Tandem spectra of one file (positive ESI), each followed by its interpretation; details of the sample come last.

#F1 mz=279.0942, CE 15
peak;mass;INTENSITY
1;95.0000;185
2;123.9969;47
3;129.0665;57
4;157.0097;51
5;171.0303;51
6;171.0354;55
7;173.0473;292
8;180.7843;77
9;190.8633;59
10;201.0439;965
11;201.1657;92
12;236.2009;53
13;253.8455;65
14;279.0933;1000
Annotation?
C18H15OP, seen as [M+H]+; assigned to Triphenylphosphine oxide, O=P(c1ccccc1)(c1ccccc1)c1ccccc1. Class: Benzene and substituted derivatives. Retention time: 1.2 min.
Ranked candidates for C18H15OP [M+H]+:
Triphenylphosphine oxide, O=P(c1ccccc1)(c1ccccc1)c1ccccc1 100%
not listed 0%
Annotated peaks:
201.0439 C12H10OP+ loss of C6H6
279.0933 precursor

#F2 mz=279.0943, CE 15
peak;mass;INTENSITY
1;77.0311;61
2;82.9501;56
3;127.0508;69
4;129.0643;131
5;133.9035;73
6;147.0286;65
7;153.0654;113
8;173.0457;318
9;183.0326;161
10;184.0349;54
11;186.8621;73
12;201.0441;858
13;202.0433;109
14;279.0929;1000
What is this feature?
C18H16OP+; most likely C18H15OP as [M+H]+. No structure assigned. Class: Benzene and substituted derivatives. Retention time: 1.5 min.
Annotated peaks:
201.0441 C12H10OP+ loss of C6H6
279.0929 precursor

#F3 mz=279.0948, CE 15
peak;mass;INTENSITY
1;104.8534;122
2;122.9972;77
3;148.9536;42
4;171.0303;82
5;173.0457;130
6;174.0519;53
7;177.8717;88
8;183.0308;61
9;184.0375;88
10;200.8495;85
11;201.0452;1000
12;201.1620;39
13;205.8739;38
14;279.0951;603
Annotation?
C18H15OP, seen as [M+H]+; assigned to Triphenylphosphine oxide, O=P(c1ccccc1)(c1ccccc1)c1ccccc1. Class: Benzene and substituted derivatives. Retention time: 1.6 min.
Ranked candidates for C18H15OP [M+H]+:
Triphenylphosphine oxide, O=P(c1ccccc1)(c1ccccc1)c1ccccc1 100%
not listed 0%
Annotated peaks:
122.9972 C6H4OP+
201.0452 C12H10OP+ loss of C6H6
279.0951 precursor

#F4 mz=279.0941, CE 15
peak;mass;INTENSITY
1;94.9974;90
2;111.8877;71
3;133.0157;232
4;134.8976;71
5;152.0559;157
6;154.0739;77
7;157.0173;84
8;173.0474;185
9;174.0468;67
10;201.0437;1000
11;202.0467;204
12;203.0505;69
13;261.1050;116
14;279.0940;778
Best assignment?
C18H15OP, seen as [M+H]+; assigned to Triphenylphosphine oxide, O=P(c1ccccc1)(c1ccccc1)c1ccccc1. Class: Benzene and substituted derivatives. Retention time: 2.2 min.
Ranked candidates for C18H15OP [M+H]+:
Triphenylphosphine oxide, O=P(c1ccccc1)(c1ccccc1)c1ccccc1 100%
not listed 0%
Annotated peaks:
201.0437 C12H10OP+ loss of C6H6
279.0940 precursor

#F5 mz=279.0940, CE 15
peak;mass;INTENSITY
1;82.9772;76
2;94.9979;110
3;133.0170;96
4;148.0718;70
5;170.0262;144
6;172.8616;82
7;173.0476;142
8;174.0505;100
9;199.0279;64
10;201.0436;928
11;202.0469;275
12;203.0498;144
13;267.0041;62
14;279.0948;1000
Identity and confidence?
C18H15OP, seen as [M+H]+; assigned to Triphenylphosphine oxide, O=P(c1ccccc1)(c1ccccc1)c1ccccc1. Class: Benzene and substituted derivatives. Retention time: 2.6 min.
Ranked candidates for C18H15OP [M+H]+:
Triphenylphosphine oxide, O=P(c1ccccc1)(c1ccccc1)c1ccccc1 100%
not listed 0%
Annotated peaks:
199.0279 C12H8OP+ loss of C6H8
201.0436 C12H10OP+ loss of C6H6
279.0948 precursor

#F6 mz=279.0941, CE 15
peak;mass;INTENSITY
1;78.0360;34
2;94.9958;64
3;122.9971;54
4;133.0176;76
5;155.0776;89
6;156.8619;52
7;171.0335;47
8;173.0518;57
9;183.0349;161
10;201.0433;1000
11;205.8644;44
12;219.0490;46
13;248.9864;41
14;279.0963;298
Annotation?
C18H15OP, seen as [M+H]+; assigned to Triphenylphosphine oxide, O=P(c1ccccc1)(c1ccccc1)c1ccccc1. Class: Benzene and substituted derivatives. Retention time: 2.7 min.
Ranked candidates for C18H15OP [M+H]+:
Triphenylphosphine oxide, O=P(c1ccccc1)(c1ccccc1)c1ccccc1 100%
not listed 0%
Annotated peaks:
122.9971 C6H4OP+
201.0433 C12H10OP+ loss of C6H6

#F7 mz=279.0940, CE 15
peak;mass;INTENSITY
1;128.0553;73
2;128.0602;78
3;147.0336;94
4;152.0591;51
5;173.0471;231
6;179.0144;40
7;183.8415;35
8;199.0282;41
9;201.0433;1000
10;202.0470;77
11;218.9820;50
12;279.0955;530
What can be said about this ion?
C18H15OP, seen as [M+H]+; assigned to Triphenylphosphine oxide, O=P(c1ccccc1)(c1ccccc1)c1ccccc1. Class: Benzene and substituted derivatives. Retention time: 2.8 min.
Ranked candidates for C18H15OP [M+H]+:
Triphenylphosphine oxide, O=P(c1ccccc1)(c1ccccc1)c1ccccc1 100%
not listed 0%
Annotated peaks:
199.0282 C12H8OP+ loss of C6H8
201.0433 C12H10OP+ loss of C6H6

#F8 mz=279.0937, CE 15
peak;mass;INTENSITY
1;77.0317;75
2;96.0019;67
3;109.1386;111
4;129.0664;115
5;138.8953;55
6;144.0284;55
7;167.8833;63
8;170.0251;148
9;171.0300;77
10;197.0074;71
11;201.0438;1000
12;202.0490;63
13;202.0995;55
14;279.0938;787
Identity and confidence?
C18H15OP, seen as [M+H]+; assigned to Triphenylphosphine oxide, O=P(c1ccccc1)(c1ccccc1)c1ccccc1. Class: Benzene and substituted derivatives. Retention time: 3.0 min.
Ranked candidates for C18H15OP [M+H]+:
Triphenylphosphine oxide, O=P(c1ccccc1)(c1ccccc1)c1ccccc1 100%
not listed 0%
Annotated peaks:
201.0438 C12H10OP+ loss of C6H6
279.0938 precursor

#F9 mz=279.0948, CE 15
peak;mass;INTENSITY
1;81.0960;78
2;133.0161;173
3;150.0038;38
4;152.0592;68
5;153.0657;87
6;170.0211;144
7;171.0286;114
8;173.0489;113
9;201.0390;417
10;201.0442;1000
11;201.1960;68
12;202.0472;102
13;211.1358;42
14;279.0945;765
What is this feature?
C18H15OP, seen as [M+H]+; assigned to Triphenylphosphine oxide, O=P(c1ccccc1)(c1ccccc1)c1ccccc1. Class: Benzene and substituted derivatives. Retention time: 3.1 min.
Ranked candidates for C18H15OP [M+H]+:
Triphenylphosphine oxide, O=P(c1ccccc1)(c1ccccc1)c1ccccc1 100%
not listed 0%
Annotated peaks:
201.0442 C12H10OP+ loss of C6H6
279.0945 precursor

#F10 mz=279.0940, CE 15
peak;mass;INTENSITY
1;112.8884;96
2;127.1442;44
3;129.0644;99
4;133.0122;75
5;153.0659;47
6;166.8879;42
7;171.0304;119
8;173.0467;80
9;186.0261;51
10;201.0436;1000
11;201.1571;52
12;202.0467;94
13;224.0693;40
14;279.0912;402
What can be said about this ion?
C18H15OP, seen as [M+H]+; assigned to Triphenylphosphine oxide, O=P(c1ccccc1)(c1ccccc1)c1ccccc1. Class: Benzene and substituted derivatives. Retention time: 3.5 min.
Ranked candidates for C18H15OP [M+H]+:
Triphenylphosphine oxide, O=P(c1ccccc1)(c1ccccc1)c1ccccc1 100%
not listed 0%
Annotated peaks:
201.0436 C12H10OP+ loss of C6H6
279.0912 precursor

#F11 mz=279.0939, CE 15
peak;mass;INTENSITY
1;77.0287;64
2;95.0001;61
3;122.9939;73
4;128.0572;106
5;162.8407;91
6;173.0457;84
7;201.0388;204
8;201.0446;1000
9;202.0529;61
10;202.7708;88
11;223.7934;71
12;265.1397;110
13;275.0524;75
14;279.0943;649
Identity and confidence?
C18H15OP, seen as [M+H]+; assigned to Triphenylphosphine oxide, O=P(c1ccccc1)(c1ccccc1)c1ccccc1. Class: Benzene and substituted derivatives. Retention time: 3.5 min.
Ranked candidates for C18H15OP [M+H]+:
Triphenylphosphine oxide, O=P(c1ccccc1)(c1ccccc1)c1ccccc1 100%
not listed 0%
Annotated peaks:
201.0446 C12H10OP+ loss of C6H6
279.0943 precursor

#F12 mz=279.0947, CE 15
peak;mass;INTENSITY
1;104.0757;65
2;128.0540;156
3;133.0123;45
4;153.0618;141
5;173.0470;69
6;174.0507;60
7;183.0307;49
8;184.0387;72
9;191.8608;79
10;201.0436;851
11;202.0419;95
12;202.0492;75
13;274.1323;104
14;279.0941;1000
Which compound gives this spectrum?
C18H15OP, seen as [M+H]+; assigned to Triphenylphosphine oxide, O=P(c1ccccc1)(c1ccccc1)c1ccccc1. Class: Benzene and substituted derivatives. Retention time: 3.6 min.
Ranked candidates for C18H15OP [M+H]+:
Triphenylphosphine oxide, O=P(c1ccccc1)(c1ccccc1)c1ccccc1 100%
not listed 0%
Annotated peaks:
201.0436 C12H10OP+ loss of C6H6
279.0941 precursor

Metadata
MS platform: Waters SYNAPT G2-S
